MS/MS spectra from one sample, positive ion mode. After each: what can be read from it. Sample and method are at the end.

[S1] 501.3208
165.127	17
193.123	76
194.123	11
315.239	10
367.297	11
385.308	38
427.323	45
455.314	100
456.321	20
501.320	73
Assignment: C30H45O6+; most likely C30H44O6 as [M+H]+. No structure assigned. (p = 0.93). Retention time: 5.6 min.
Peak formulas, by exact mass: 165.127 C11H17O+ | 193.123 C12H17O2+ | 385.308 C26H41O2+ (C4H4O4 lost) | 455.314 C29H43O4+ (CH2O2 lost) | 456.321 C29H44O4+• | 501.320 precursor

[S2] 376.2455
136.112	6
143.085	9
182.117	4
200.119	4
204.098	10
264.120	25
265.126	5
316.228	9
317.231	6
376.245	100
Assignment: The ion is C20H35NNaO4+. Another ion of the same compound would help confirm this. (p = 0.95). Retention time: 6.8 min.
Peak formulas, by exact mass: 136.112 C9H14N+ | 143.085 C11H11+ | 182.117 C10H16NO2+ (C10H19NaO2 lost) | 200.119 C14H16O+• | 264.120 C12H19NNaO4+ (C8H16 lost) | 316.228 C20H30NO2+ (H5NaO2 lost) | 376.245 precursor

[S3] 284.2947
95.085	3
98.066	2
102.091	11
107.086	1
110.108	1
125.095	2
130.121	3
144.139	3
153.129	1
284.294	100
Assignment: The ion is C18H38NO+. (p = 0.99). Retention time: 7.8 min.
Peak formulas, by exact mass: 95.085 C7H11+ (C11H27NO lost) | 102.091 C5H12NO+ (C13H26 lost) | 107.086 C8H11+ (C10H27NO lost) | 144.139 C8H18NO+ (C10H20 lost) | 284.294 precursor
Possible structures for C18H37NO [M+H]+ (probability): Dodecanamide, N-hexyl-, CCCCCCCCCCCC(=O)NCCCCCC: 0.15 | N-ethylpalmitamide, CCCCCCCCCCCCCCCC(=O)NCC: 0.10 | N-tridecylpentanamide, CCCCCCCCCCCCCNC(=O)CCCC: 0.05 | none of these: 0.70

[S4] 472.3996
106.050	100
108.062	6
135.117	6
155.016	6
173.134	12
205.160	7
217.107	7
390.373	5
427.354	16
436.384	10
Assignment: The ion is C27H54NO5+. (p = 0.96). Retention time: 8.5 min.
Peak formulas, by exact mass: 106.050 C3H8NO3+ | 135.117 C10H15+ | 217.107 C10H17O5+ | 390.373 C26H48NO+ (CH6O4 lost)

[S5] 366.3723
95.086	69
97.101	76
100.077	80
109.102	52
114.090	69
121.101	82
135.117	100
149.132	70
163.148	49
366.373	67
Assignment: The ion is C24H48NO+. Another ion of the same compound would help confirm this. (p = 0.91). Retention time: 8.9 min.
Peak formulas, by exact mass: 95.086 C7H11+ | 97.101 C7H13+ | 121.101 C9H13+ | 135.117 C10H15+ | 149.132 C11H17+ | 163.148 C12H19+ | 366.373 precursor

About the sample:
Sample origin: Atta texana
MS platform: maXis
This injection: setting: fungus garden layer D; material: fungus garden; method: C18 reversed phase LC, maXis Q-TOF, ESI positive; extract: dichloromethane-methanol (2:1)
Data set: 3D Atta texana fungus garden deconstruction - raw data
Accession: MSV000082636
